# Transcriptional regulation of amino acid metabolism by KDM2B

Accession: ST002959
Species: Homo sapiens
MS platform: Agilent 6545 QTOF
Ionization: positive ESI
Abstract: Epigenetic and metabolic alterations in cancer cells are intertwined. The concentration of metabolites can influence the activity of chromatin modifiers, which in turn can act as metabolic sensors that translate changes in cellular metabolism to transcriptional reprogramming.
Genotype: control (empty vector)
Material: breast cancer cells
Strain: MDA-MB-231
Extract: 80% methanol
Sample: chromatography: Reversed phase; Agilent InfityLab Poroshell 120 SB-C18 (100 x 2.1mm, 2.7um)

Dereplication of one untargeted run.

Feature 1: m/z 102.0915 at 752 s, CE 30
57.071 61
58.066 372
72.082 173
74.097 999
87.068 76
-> The ion is C5H12NO+.
Peak formulas, by exact mass: 57.071 C4H9+ (loss of CH3NO); 58.066 C3H8N+ (loss of C2H4O); 72.082 C4H10N+ (loss of CH2O); 74.097 C4H12N+ (loss of CO)

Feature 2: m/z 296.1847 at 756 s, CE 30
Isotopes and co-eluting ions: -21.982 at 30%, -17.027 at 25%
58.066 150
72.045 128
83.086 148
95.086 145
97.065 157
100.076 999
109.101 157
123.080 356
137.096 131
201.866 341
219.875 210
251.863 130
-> The ion is C16H26NO4+.
Peak formulas, by exact mass: 83.086 C6H11+; 95.086 C7H11+; 97.065 C6H9O+; 109.101 C8H13+; 123.080 C8H11O+; 137.096 C9H13O+

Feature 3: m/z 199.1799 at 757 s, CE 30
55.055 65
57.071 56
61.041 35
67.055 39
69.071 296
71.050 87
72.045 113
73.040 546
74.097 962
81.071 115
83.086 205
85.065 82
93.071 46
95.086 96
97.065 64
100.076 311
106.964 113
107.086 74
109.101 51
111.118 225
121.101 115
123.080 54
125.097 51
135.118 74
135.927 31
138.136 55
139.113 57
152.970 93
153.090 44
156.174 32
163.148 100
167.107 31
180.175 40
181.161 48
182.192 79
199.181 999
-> Likely formula C11H22N2O ([M+H]+, ion C11H23N2O+).
Peak formulas, by exact mass: 55.055 C4H7+; 57.071 C4H9+; 67.055 C5H7+; 69.071 C5H9+; 71.050 C4H7O+; 72.045 C3H6NO+; 73.040 C2H5N2O+; 74.097 C4H12N+; 81.071 C6H9+; 83.086 C6H11+; 85.065 C5H9O+; 93.071 C7H9+; 95.086 C7H11+; 97.065 C6H9O+; 100.076 C5H10NO+ (loss of C6H13N); 107.086 C8H11+ (loss of C3H12N2O); 109.101 C8H13+ (loss of C3H10N2O); 111.118 C8H15+ (loss of C3H8N2O); 121.101 C9H13+ (loss of C2H10N2O); 125.097 C8H13O+ (loss of C3H10N2); 135.118 C10H15+ (loss of CH8N2O); 139.113 C9H15O+ (loss of C2H8N2); 199.181 C11H23N2O+ (precursor)
Structure candidates for C11H22N2O [M+H]+, most likely first: 10% 3-cyclohexyl-1,1-diethylurea, CCN(CC)C(=O)NC1CCCCC1; 90% not listed

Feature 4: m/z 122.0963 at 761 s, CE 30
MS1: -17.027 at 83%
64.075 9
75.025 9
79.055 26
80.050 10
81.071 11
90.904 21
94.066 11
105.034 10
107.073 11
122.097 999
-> The ion is C8H12N+.
Peak formulas, by exact mass: 79.055 C6H7+ (loss of C2H5N); 80.050 C5H6N+ (loss of C3H6); 81.071 C6H9+ (loss of C2H3N); 94.066 C6H8N+ (loss of C2H4); 107.073 C7H9N+•; 122.097 C8H12N+ (precursor)

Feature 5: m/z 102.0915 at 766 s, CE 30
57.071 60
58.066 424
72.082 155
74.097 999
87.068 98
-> The ion is C5H12NO+.
Peak formulas, by exact mass: 57.071 C4H9+ (loss of CH3NO); 58.066 C3H8N+ (loss of C2H4O); 72.082 C4H10N+ (loss of CH2O); 74.097 C4H12N+ (loss of CO)

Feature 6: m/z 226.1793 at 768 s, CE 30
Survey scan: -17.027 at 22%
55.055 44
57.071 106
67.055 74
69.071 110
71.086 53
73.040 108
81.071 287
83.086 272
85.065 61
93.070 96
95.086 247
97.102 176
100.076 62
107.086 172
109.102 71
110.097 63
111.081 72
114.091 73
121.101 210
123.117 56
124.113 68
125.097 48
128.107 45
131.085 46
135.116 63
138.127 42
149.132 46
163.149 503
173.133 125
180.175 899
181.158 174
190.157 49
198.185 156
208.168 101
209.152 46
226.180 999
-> The ion is C13H24NO2+. May be an in-source fragment.
Peak formulas, by exact mass: 55.055 C4H7+; 57.071 C4H9+; 67.055 C5H7+; 69.071 C5H9+; 71.086 C5H11+; 81.071 C6H9+; 83.086 C6H11+; 85.065 C5H9O+; 93.070 C7H9+; 95.086 C7H11+; 97.102 C7H13+; 100.076 C5H10NO+; 107.086 C8H11+; 109.102 C8H13+; 110.097 C7H12N+; 111.081 C7H11O+; 114.091 C6H12NO+; 121.101 C9H13+; 123.117 C9H15+; 124.113 C8H14N+; 125.097 C8H13O+; 128.107 C7H14NO+ (loss of C6H10O); 131.085 C10H11+ (loss of C3H13NO2); 149.132 C11H17+ (loss of C2H7NO2); 163.149 C12H19+ (loss of CH5NO2); 173.133 C13H17+ (loss of 2 H2O + NH3); 180.175 C12H22N+ (loss of CH2O2); 181.158 C12H21O+ (loss of CH3NO); 198.185 C12H24NO+ (loss of CO); 226.180 C13H24NO2+ (precursor)

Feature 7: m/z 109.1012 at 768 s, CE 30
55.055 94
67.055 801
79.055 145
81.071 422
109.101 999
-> The ion is C8H13+.
Peak formulas, by exact mass: 55.055 C4H7+ (loss of C4H6); 67.055 C5H7+ (loss of C3H6); 79.055 C6H7+ (loss of C2H6); 81.071 C6H9+ (loss of C2H4); 109.101 C8H13+ (precursor)

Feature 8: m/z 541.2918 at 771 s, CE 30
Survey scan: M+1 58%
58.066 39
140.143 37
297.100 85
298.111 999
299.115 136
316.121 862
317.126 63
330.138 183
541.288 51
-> No confident match or formula.

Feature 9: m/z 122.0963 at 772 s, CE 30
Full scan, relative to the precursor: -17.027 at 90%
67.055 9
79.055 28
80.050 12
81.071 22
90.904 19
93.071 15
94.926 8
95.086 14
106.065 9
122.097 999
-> The ion is C8H12N+.
Peak formulas, by exact mass: 67.055 C5H7+ (loss of C3H5N); 79.055 C6H7+ (loss of C2H5N); 80.050 C5H6N+ (loss of C3H6); 81.071 C6H9+ (loss of C2H3N); 93.071 C7H9+ (loss of CH3N); 95.086 C7H11+ (loss of HCN); 106.065 C7H8N+ (loss of CH4); 122.097 C8H12N+ (precursor)

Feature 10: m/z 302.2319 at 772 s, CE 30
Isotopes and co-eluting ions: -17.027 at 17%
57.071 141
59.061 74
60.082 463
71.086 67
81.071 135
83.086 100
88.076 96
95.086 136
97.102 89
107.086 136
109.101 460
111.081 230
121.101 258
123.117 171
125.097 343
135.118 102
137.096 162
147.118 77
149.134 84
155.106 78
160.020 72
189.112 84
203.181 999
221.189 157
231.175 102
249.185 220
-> The ion is C16H32NO4+.
Peak formulas, by exact mass: 57.071 C4H9+; 71.086 C5H11+; 81.071 C6H9+; 83.086 C6H11+; 95.086 C7H11+; 97.102 C7H13+; 107.086 C8H11+; 109.101 C8H13+; 111.081 C7H11O+; 121.101 C9H13+; 123.117 C9H15+; 125.097 C8H13O+; 135.118 C10H15+; 137.096 C9H13O+; 147.118 C11H15+; 149.134 C11H17+; 189.112 C9H17O4+; 203.181 C15H23+ (loss of CH9NO4); 231.175 C16H23O+ (loss of H9NO3); 249.185 C16H25O2+ (loss of 2 H2O + NH3)

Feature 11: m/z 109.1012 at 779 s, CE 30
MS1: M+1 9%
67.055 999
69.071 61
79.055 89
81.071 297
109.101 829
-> The ion is C8H13+. May be an in-source fragment.
Peak formulas, by exact mass: 67.055 C5H7+ (loss of C3H6); 69.071 C5H9+ (loss of C3H4); 79.055 C6H7+ (loss of C2H6); 81.071 C6H9+ (loss of C2H4); 109.101 C8H13+ (precursor)

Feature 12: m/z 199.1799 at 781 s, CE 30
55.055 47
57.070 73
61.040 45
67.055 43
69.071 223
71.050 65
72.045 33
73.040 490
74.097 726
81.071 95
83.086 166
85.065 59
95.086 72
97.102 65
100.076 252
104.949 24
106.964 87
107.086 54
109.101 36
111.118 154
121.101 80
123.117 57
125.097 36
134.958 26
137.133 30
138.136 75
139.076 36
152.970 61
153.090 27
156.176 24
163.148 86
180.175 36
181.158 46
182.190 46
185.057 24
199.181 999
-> Likely formula C11H22N2O ([M+H]+, ion C11H23N2O+).
Peak formulas, by exact mass: 55.055 C4H7+; 57.070 C4H9+; 67.055 C5H7+; 69.071 C5H9+; 71.050 C4H7O+; 72.045 C3H6NO+; 73.040 C2H5N2O+; 74.097 C4H12N+; 81.071 C6H9+; 83.086 C6H11+; 85.065 C5H9O+; 95.086 C7H11+; 97.102 C7H13+; 100.076 C5H10NO+ (loss of C6H13N); 107.086 C8H11+ (loss of C3H12N2O); 109.101 C8H13+ (loss of C3H10N2O); 111.118 C8H15+ (loss of C3H8N2O); 121.101 C9H13+ (loss of C2H10N2O); 123.117 C9H15+ (loss of C2H8N2O); 125.097 C8H13O+ (loss of C3H10N2); 137.133 C10H17+ (loss of CH6N2O); 199.181 C11H23N2O+ (precursor)
Structure candidates for C11H22N2O [M+H]+, most likely first: 10% 3-cyclohexyl-1,1-diethylurea, CCN(CC)C(=O)NC1CCCCC1; 90% not listed

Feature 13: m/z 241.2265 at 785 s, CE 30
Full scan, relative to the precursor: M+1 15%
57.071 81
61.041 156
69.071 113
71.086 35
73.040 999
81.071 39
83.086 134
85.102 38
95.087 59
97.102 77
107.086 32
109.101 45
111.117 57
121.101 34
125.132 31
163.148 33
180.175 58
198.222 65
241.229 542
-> Likely formula C14H28N2O ([M+H]+, ion C14H29N2O+).
Peak formulas, by exact mass: 57.071 C4H9+; 69.071 C5H9+; 73.040 C2H5N2O+; 83.086 C6H11+; 95.087 C7H11+; 97.102 C7H13+; 109.101 C8H13+; 111.117 C8H15+; 180.175 C12H22N+ (loss of C2H7NO); 198.222 C13H28N+ (loss of HNCO); 241.229 C14H29N2O+ (precursor)
Structure candidates for C14H28N2O [M+H]+, most likely first: 8% 4-undecylimidazolidin-2-one, CCCCCCCCCCCC1CNC(=O)N1; 7% 5,5-dipentyl-1,3-diazinan-2-one, CCCCCC1(CCCCC)CNC(=O)NC1; 4% 4,5,6-tri(propan-2-yl)-1,3-diazepan-2-one, CC(C)C1CNC(=O)NC(C(C)C)C1C(C)C; 3% CCCCCC1(CCCCC)CCNC(=O)N1 (in silico); 78% not listed

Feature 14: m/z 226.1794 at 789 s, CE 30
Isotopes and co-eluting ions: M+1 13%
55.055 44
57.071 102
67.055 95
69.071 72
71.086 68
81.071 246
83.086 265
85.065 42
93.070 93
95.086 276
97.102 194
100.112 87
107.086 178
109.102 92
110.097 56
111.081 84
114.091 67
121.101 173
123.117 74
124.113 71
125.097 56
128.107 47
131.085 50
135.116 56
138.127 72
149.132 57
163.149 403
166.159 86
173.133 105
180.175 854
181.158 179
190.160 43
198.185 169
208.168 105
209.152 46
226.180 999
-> The ion is C13H24NO2+.
Peak formulas, by exact mass: 55.055 C4H7+; 57.071 C4H9+; 67.055 C5H7+; 69.071 C5H9+; 71.086 C5H11+; 81.071 C6H9+; 83.086 C6H11+; 85.065 C5H9O+; 93.070 C7H9+; 95.086 C7H11+; 97.102 C7H13+; 100.112 C6H14N+; 107.086 C8H11+; 109.102 C8H13+; 110.097 C7H12N+; 111.081 C7H11O+; 114.091 C6H12NO+; 121.101 C9H13+; 123.117 C9H15+; 124.113 C8H14N+; 125.097 C8H13O+; 128.107 C7H14NO+ (loss of C6H10O); 131.085 C10H11+ (loss of C3H13NO2); 149.132 C11H17+ (loss of C2H7NO2); 163.149 C12H19+ (loss of CH5NO2); 173.133 C13H17+ (loss of 2 H2O + NH3); 180.175 C12H22N+ (loss of CH2O2); 181.158 C12H21O+ (loss of CH3NO); 190.160 C13H20N+ (loss of 2 H2O); 198.185 C12H24NO+ (loss of CO); 226.180 C13H24NO2+ (precursor)
Structure candidates, most likely first: 9% 13-amino-13-oxotridecanoic acid, NC(=O)CCCCCCCCCCCC(=O)O as [M+H-H2O]+ (in silico); 3% azacyclotetradecane-2,14-dione, O=C1CCCCCCCCCCCC(=O)N1 as [M+H]+; 3% 12-(methylamino)-12-oxododecanoic acid, CNC(=O)CCCCCCCCCCC(=O)O as [M+H-H2O]+; 85% not listed

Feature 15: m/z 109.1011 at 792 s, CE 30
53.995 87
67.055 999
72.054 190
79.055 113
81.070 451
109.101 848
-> The ion is C8H13+.
Peak formulas, by exact mass: 67.055 C5H7+ (loss of C3H6); 79.055 C6H7+ (loss of C2H6); 81.070 C6H9+ (loss of C2H4); 109.101 C8H13+ (precursor)

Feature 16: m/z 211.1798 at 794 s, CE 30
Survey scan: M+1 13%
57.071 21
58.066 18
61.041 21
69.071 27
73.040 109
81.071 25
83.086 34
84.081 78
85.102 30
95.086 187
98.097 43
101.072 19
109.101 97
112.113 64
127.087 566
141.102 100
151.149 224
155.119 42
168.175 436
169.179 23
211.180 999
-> The ion is C12H23N2O+.
Peak formulas, by exact mass: 69.071 C5H9+; 73.040 C2H5N2O+; 81.071 C6H9+; 83.086 C6H11+; 84.081 C5H10N+; 85.102 C6H13+; 95.086 C7H11+; 98.097 C6H12N+; 109.101 C8H13+; 112.113 C7H14N+ (loss of C5H9NO); 127.087 C6H11N2O+ (loss of C6H12); 141.102 C7H13N2O+ (loss of C5H10); 151.149 C11H19+ (loss of CH4N2O); 155.119 C8H15N2O+ (loss of C4H8); 168.175 C11H22N+ (loss of HNCO); 211.180 C12H23N2O+ (precursor)

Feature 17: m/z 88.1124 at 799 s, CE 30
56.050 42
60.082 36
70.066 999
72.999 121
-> Not annotated.

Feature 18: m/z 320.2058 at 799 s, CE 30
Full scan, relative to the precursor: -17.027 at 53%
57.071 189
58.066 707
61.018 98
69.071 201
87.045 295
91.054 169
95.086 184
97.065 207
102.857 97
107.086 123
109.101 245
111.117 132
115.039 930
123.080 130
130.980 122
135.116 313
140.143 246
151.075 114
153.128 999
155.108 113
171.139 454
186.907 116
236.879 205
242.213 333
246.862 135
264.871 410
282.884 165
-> The ion is C15H30NO6+.
Peak formulas, by exact mass: 57.071 C4H9+; 69.071 C5H9+; 87.045 C4H7O2+; 91.054 C7H7+; 95.086 C7H11+; 97.065 C6H9O+; 107.086 C8H11+; 109.101 C8H13+; 111.117 C8H15+; 115.039 C5H7O3+; 123.080 C8H11O+; 151.075 C9H11O2+; 153.128 C10H17O+; 155.108 C9H15O2+; 171.139 C10H19O2+; 242.213 C14H28NO2+ (loss of CH2O4)
